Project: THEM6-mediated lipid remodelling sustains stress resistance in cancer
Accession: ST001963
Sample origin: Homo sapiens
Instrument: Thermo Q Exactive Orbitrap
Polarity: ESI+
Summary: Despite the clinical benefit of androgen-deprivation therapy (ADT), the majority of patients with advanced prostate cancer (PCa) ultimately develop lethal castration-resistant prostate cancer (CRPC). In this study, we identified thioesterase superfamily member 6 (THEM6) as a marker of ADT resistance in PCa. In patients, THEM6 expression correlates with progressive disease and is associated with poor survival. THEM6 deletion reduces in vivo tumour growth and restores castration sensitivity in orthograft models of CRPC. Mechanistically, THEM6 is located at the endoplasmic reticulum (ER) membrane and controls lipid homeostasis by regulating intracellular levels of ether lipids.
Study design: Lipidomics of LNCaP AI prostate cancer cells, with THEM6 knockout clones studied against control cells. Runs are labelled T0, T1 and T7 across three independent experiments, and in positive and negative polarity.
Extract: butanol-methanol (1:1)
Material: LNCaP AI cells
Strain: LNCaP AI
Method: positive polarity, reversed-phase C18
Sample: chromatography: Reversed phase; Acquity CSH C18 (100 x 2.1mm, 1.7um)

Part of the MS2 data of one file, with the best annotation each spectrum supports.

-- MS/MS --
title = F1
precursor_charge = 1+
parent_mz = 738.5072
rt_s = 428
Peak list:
311.2591 : 100.0 (C19H35O3+) / 597.4883 : 94.7 (C39H65O4+) / 184.0734 : 11.1 (C5H15NO4P+)
655.7187 : 8.6 / 559.1917 : 8.5 / 207.9274 : 8.5
95.0856 : 8.0 (C7H11+) / 237.2206 : 7.6 (C16H29O+) / 59.0495 : 7.2 (C3H7O+)
88.9929 : 7.2 / 401.4214 : 6.8 / 203.1784 : 6.7
51.9708 : 6.0
-> Composition C41H73NO8P+; not identified further. Likely class: Glycerophospholipids. Confidence 0.99.

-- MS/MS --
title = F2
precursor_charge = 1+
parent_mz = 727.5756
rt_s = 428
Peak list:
184.0733 : 100.0 (C5H15NO4P+) / 479.2705 : 4.4 / 641.7401 : 3.7
390.3220 : 3.4 / 476.2451 : 3.4 / 60.0810 : 3.1
-> sphingomyelin; SM 36:3;O2; C41H79N2O6P; [M+H]+.

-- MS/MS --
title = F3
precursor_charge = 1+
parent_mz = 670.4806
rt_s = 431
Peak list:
363.2889 : 100.0 (C23H39O3+) / 308.1979 : 32.5 (C14H31NO4P+) / 271.2425 : 15.4 (C20H31+)
205.1961 : 11.5 (C15H25+) / 376.8478 : 9.2 / 293.1439 : 8.5
490.2952 : 8.1 (C24H45NO7P+) / 589.0826 : 7.1 / 81.0698 : 6.9 (C6H9+)
172.9436 : 6.7 / 67.0544 : 6.7 (C5H7+) / 95.0861 : 6.5 (C7H11+)
66.0255 : 5.4
-> Composition C37H69NO7P+; not identified further. Confidence 0.99.

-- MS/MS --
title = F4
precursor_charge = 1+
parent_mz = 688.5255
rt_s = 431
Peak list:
184.0734 : 100.0 (C5H15NO4P+) / 547.4718 : 24.0 (C35H63O4+) / 89.0598 : 13.7
133.0864 : 7.6 / 563.6357 : 3.5 / 203.8854 : 3.5
360.4055 : 3.4 / 199.1181 : 3.3 / 619.2673 : 3.3
282.2733 : 3.3 / 204.2116 : 3.0
-> Level 3: PC O-30:2 | C38H74NO7P | [M+H]+.

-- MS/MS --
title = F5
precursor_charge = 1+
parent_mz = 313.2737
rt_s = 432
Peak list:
313.2737 : 100.0 (C19H37O3+ precursor) / 71.0858 : 19.8 (C5H11+) / 57.0702 : 15.5 (C4H9+)
97.1014 : 7.6 (C7H13+) / 257.2483 : 7.4 (C16H33O2+ loss of C3H4O) / 95.0855 : 6.9 (C7H11+)
85.1012 : 6.8 (C6H13+) / 81.0700 : 5.1 (C6H9+) / 109.1011 : 4.9 (C8H13+)
160.1520 : 3.8 / 172.1741 : 3.5 / 57.0338 : 3.1 (C3H5O+)
139.0434 : 2.9
-> Composition C19H37O3+; not identified further. Possibly formed in the source. Confidence 1.00.

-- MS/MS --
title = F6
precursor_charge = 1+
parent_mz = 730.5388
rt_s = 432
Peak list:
184.0735 : 100.0 (C5H15NO4P+)
-> Composition C40H77NO8P+; not identified further. Confidence 0.99.

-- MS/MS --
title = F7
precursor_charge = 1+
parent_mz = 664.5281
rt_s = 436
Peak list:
184.0736 : 100.0 (C5H15NO4P+) / 664.5240 : 3.8 (C36H75NO7P+ precursor)
-> [M+H]+ of PC O-28:0, C36H74NO7P. Confidence 0.99.

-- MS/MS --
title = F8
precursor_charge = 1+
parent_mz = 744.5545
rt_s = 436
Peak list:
184.0735 : 100.0 (C5H15NO4P+) / 608.2071 : 3.4 / 590.6299 : 3.0
-> Composition C41H79NO8P+; not identified further. Likely class: Glycerophospholipids. Confidence 0.92.

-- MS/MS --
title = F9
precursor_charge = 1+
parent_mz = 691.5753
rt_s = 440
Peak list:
184.0734 : 100.0 (C5H15NO4P+) / 185.0770 : 12.6
-> Ion C38H80N2O6P+, likely [M+H]+ of C38H79N2O6P; structure open. Confidence 0.94.

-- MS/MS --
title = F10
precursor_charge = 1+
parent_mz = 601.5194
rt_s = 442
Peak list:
313.2739 : 100.0 (C19H37O3+) / 601.5215 : 65.5 (C39H69O4+ precursor) / 95.0855 : 23.5 (C7H11+)
93.0701 : 22.7 (C7H9+) / 81.0700 : 19.1 (C6H9+) / 57.0703 : 18.7 (C4H9+)
71.0858 : 17.2 (C5H11+) / 83.0857 : 17.1 (C6H11+) / 205.1959 : 16.4 (C15H25+)
121.1015 : 15.7 (C9H13+) / 109.1014 : 14.3 (C8H13+) / 85.1013 : 8.5 (C6H13+)
107.0854 : 8.4 (C8H11+) / 123.1167 : 8.0 (C9H15+) / 79.0543 : 6.5 (C6H7+)
271.2433 : 6.3 (C20H31+) / 67.0546 : 5.8 (C5H7+) / 133.0858 : 5.7
367.2855 : 5.2 (C22H39O4+) / 239.2376 : 5.1 (C16H31O+) / 404.8446 : 4.9
386.8381 : 4.9 / 311.1172 : 4.7 / 561.8160 : 4.7
454.7807 : 4.6 / 69.0702 : 4.6 (C5H9+) / 135.1166 : 4.5 (C10H15+)
131.0855 : 4.3 (C10H11+) / 586.4255 : 4.3 / 97.1009 : 4.2 (C7H13+)
595.8950 : 4.1 / 89.0601 : 3.9 / 339.1143 : 3.9
264.8188 : 3.8 / 159.1166 : 3.8 / 317.2923 : 3.8
-> Composition C39H69O4+; not identified further. Confidence 0.98.

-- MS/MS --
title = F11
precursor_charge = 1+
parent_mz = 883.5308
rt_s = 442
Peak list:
283.0190 : 100.0 (C6H13NaO9P+) / 623.5028 : 22.0 / 601.5151 : 6.4 (C37H70NaO4+)
341.4146 : 3.6 / 424.3872 : 3.5 / 313.2743 : 3.4
413.0549 : 3.3
-> Ion C45H81NaO13P+, likely [M+Na]+ of C45H81O13P; structure open. Confidence 0.96.

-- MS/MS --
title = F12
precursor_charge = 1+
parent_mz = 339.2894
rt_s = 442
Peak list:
339.2895 : 100.0 (C21H39O3+ precursor) / 97.1013 : 14.1 (C7H13+) / 83.0856 : 13.8 (C6H11+)
95.0857 : 13.0 (C7H11+) / 69.0701 : 10.8 (C5H9+) / 81.0700 : 10.6 (C6H9+)
135.1168 : 9.9 (C10H15+) / 121.1013 : 9.8 (C9H13+) / 109.1013 : 8.8 (C8H13+)
57.0703 : 5.9 (C4H9+) / 67.0545 : 5.4 (C5H7+) / 71.0857 : 4.9 (C5H11+)
149.1325 : 4.9 (C11H17+) / 111.1171 : 4.2 (C8H15+) / 265.2528 : 4.1 (C18H33O+ loss of C3H6O2)
57.0339 : 3.9 (C3H5O+) / 247.2423 : 3.7 (C18H31+ loss of C3H8O3) / 55.0546 : 3.4 (C4H7+)
322.3192 : 3.4 / 107.0855 : 3.3 (C8H11+) / 163.1483 : 3.1 (C12H19+)
85.1014 : 3.1 (C6H13+) / 93.0700 : 3.0 (C7H9+) / 123.1167 : 3.0 (C9H15+)
111.0805 : 2.8 (C7H11O+) / 139.1118 : 2.8 (C9H15O+) / 97.0649 : 2.5 (C6H9O+)
304.3082 : 2.2 / 125.0963 : 1.8 (C8H13O+) / 79.0542 : 1.8 (C6H7+)
137.1328 : 1.5 (C10H17+) / 125.1326 : 1.5 (C9H17+) / 177.1639 : 1.4 (C13H21+)
151.1485 : 1.3 (C11H19+) / 153.1277 : 1.3 (C10H17O+) / 191.1793 : 1.3 (C14H23+)
-> Composition C21H39O3+; not identified further. Confidence 1.00.

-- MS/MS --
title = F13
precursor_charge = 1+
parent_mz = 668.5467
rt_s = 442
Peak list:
250.2533 : 100.0 (C17H32N+) / 668.5425 : 8.6 (C39H74NO7+ precursor) / 238.2547 : 7.4
264.2666 : 5.7 / 268.2628 : 5.6 (C17H34NO+) / 498.1626 : 5.0
658.1740 : 4.8 / 526.8011 : 4.6 / 302.1310 : 4.4
-> Ion C39H74NO7+, likely [M+H-H2O]+ of C39H75NO8; structure open. Confidence 0.96.

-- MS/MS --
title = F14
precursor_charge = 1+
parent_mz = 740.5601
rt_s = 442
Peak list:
184.0735 : 100.0 (C5H15NO4P+) / 740.5551 : 25.4 (C42H79NO7P+ precursor) / 599.4963 : 3.4
686.9996 : 3.0
-> Level 3: PC O-34:4 | C42H78NO7P | [M+H]+.

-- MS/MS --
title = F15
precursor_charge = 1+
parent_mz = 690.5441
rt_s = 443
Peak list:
184.0735 : 100.0 (C5H15NO4P+)
-> Composition C38H77NO7P+; not identified further. Confidence 0.99.

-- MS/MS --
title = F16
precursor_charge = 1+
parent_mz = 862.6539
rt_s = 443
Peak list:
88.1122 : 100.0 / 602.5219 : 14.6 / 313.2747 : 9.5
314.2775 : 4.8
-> Unassigned.

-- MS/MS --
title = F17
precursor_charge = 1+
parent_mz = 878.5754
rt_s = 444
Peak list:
601.5197 : 100.0 (C39H69O4+) / 313.2735 : 62.8 (C19H37O3+) / 853.6539 : 9.7
656.6196 : 9.0 (C40H82NO5+) / 88.9615 : 9.0 / 831.7548 : 8.6
389.8115 : 8.1 / 483.9554 : 8.0 / 119.1199 : 7.8
96.9092 : 7.4 / 95.9404 : 6.9
-> Lipid: PI 36:3 (C45H81O13P, [M+NH4]+).

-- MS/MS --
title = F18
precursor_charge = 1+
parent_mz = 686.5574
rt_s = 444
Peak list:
250.2538 : 100.0 (C17H32N+) / 184.0739 : 23.0 (C9H12O4+•) / 506.4930 : 12.2 (C33H64NO2+)
236.2047 : 7.2 / 471.9383 : 6.7
-> Composition C39H76NO8+; not identified further. Confidence 0.97.
